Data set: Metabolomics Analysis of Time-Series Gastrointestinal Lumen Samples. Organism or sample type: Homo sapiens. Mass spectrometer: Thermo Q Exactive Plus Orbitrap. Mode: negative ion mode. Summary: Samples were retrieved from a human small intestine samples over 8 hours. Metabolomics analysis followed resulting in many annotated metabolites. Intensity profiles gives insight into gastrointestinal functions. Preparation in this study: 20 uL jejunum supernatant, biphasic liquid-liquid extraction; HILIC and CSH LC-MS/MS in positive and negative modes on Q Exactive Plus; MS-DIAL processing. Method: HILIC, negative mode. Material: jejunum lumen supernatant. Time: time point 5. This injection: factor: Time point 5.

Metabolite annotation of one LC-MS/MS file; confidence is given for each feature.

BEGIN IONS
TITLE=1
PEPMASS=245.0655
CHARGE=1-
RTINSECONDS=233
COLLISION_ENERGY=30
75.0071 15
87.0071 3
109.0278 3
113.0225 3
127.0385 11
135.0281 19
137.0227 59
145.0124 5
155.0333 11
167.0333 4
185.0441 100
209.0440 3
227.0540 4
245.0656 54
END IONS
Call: Composition C10H13O7-; not identified further. Estimated probability 0.99.
Fragment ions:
  75.0071 C2H3O3-
  127.0385 C6H7O3-
  135.0281 C4H7O5-
  137.0227 C7H5O3-
  145.0124 C5H5O5-
  155.0333 C7H7O4- loss of C3H6O3
  167.0333 C8H7O4- loss of C2H6O3
  185.0441 C8H9O5- loss of C2H4O2
  245.0656 C10H13O7- precursor

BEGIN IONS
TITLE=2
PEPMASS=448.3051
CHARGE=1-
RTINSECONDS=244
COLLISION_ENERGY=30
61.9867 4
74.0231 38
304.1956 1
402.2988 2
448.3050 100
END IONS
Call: Composition C26H42NO5-; not identified further. Class: Steroids and steroid derivatives. Estimated probability 1.00.
Fragment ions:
  74.0231 C2H4NO2-
  402.2988 C25H40NO3- loss of CH2O2
  448.3050 C26H42NO5- precursor

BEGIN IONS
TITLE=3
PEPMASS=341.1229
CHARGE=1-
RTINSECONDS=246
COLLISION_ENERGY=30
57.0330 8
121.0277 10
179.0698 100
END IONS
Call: Likely formula C16H22O8 ([M-H]-, ion C16H21O8-). Estimated probability 0.98.
Fragment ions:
  57.0330 C3H5O-
  121.0277 C7H5O2-
  179.0698 C10H11O3-
Possible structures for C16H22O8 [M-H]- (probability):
  Myzodendrone, CC(=O)CCc1ccc(O)c(OC2OC(CO)C(O)C(O)C2O)c1 (10%)
  CC(=O)CCc1ccc(OC2OC(CO)C(O)C(O)C2O)c(O)c1 (6%)
  none of these (84%)

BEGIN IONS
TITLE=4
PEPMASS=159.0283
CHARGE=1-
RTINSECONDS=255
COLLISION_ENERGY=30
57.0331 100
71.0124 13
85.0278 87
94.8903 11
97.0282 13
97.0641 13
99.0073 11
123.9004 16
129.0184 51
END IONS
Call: Ion formula probably C6H7O5-. Estimated probability 0.84.
Fragment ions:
  57.0331 C3H5O-
  71.0124 C3H3O2- loss of C3H4O3
  85.0278 C4H5O2- loss of C2H2O3
  97.0282 C5H5O2- loss of CH2O3
  99.0073 C4H3O3- loss of C2H4O2
  129.0184 C5H5O4- loss of CH2O

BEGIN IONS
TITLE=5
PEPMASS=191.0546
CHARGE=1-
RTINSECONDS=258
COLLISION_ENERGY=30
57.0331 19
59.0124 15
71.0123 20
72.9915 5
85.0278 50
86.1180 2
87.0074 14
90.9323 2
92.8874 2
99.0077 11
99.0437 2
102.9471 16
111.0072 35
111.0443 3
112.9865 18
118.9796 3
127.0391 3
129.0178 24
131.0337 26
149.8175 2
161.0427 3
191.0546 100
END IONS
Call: Composition C7H11O6-; not identified further. Estimated probability 1.00.
Fragment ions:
  57.0331 C3H5O-
  59.0124 C2H3O2-
  71.0123 C3H3O2-
  72.9915 C2HO3-
  85.0278 C4H5O2-
  87.0074 C3H3O3-
  99.0077 C4H3O3- loss of C3H8O3
  99.0437 C5H7O2- loss of C2H4O4
  111.0072 C5H3O3- loss of C2H8O3
  111.0443 C6H7O2- loss of CH4O4
  112.9865 C4HO4- loss of C3H10O2
  127.0391 C6H7O3- loss of CH2O2 + H2O
  129.0178 C5H5O4- loss of C2H6O2
  131.0337 C5H7O4- loss of C2H4O2
  161.0427 C6H9O5- loss of CH2O
  191.0546 C7H11O6- precursor

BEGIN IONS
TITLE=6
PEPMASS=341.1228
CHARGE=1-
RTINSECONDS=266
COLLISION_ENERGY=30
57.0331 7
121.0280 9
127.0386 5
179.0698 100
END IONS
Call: Likely formula C16H22O8 ([M-H]-, ion C16H21O8-). Class: Organooxygen compounds. Estimated probability 0.98.
Fragment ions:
  57.0331 C3H5O-
  121.0280 C7H5O2-
  127.0386 C6H7O3-
  179.0698 C10H11O3-
Possible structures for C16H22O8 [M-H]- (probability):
  Myzodendrone, CC(=O)CCc1ccc(O)c(OC2OC(CO)C(O)C(O)C2O)c1 (10%)
  CC(=O)CCc1ccc(OC2OC(CO)C(O)C(O)C2O)c(O)c1 (6%)
  none of these (84%)

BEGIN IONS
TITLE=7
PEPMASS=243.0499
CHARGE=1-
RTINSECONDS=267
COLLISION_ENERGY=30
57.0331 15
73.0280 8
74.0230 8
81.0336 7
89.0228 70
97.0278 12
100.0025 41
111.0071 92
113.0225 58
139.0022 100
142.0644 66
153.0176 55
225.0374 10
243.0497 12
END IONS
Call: Likely formula C10H12O7 ([M-H]-, ion C10H11O7-). Estimated probability 0.92.
Fragment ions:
  57.0331 C3H5O-
  73.0280 C3H5O2-
  81.0336 C5H5O-
  89.0228 C3H5O3-
  97.0278 C5H5O2-
  111.0071 C5H3O3-
  113.0225 C5H5O3-
  153.0176 C7H5O4- loss of C3H6O3
  225.0374 C10H9O6- loss of H2O
  243.0497 C10H11O7- precursor

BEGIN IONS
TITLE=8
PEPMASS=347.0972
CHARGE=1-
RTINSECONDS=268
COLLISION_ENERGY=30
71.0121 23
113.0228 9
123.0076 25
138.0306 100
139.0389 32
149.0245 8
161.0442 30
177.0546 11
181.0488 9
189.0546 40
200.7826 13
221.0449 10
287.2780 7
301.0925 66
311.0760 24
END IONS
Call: Composition C14H19O10-; not identified further. Estimated probability 1.00.
Fragment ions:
  71.0121 C3H3O2-
  113.0228 C5H5O3-
  139.0389 C7H7O3-
  149.0245 C8H5O3-
  161.0442 C6H9O5-
  177.0546 C10H9O3-
  181.0488 C9H9O4-
  189.0546 C11H9O3-
  221.0449 C11H9O5-
  301.0925 C13H17O8- loss of CH2O2
  311.0760 C14H15O8- loss of 2 H2O

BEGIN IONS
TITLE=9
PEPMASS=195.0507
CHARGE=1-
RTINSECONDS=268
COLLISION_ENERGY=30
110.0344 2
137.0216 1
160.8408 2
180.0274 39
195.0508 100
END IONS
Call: Composition C7H7N4O3-; not identified further. Class: Imidazopyrimidines. Estimated probability 1.00.
Fragment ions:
  110.0344 C4H4N3O- loss of C3H3NO2
  195.0508 C7H7N4O3- precursor

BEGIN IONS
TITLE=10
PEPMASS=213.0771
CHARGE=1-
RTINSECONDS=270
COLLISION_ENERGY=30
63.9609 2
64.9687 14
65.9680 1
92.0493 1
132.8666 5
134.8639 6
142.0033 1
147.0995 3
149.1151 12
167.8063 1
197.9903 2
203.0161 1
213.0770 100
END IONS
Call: Not annotated.

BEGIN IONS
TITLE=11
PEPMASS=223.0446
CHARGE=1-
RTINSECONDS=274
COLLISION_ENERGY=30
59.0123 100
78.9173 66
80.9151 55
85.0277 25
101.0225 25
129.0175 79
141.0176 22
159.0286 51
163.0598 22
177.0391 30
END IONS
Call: Composition C7H11O8-; not identified further. Estimated probability 0.96.
Fragment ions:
  59.0123 C2H3O2-
  85.0277 C4H5O2-
  101.0225 C4H5O3-
  129.0175 C5H5O4- loss of C2H6O4
  141.0176 C6H5O4- loss of CH6O4
  159.0286 C6H7O5- loss of CH2O2 + H2O
  177.0391 C6H9O6- loss of CH2O2

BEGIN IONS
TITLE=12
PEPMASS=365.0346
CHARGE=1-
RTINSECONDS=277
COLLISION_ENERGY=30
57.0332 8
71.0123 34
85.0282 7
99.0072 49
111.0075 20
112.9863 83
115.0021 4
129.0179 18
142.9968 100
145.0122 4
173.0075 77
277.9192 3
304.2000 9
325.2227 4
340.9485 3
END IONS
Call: Composition C12H13O13-; not identified further. Another ion of the same compound would help confirm this. Estimated probability 0.97.
Fragment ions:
  57.0332 C3H5O-
  71.0123 C3H3O2-
  85.0282 C4H5O2-
  99.0072 C4H3O3-
  111.0075 C5H3O3-
  112.9863 C4HO4-
  115.0021 C4H3O4-
  129.0179 C5H5O4-
  142.9968 C5H3O5-
  145.0122 C5H5O5-
  173.0075 C6H5O6-
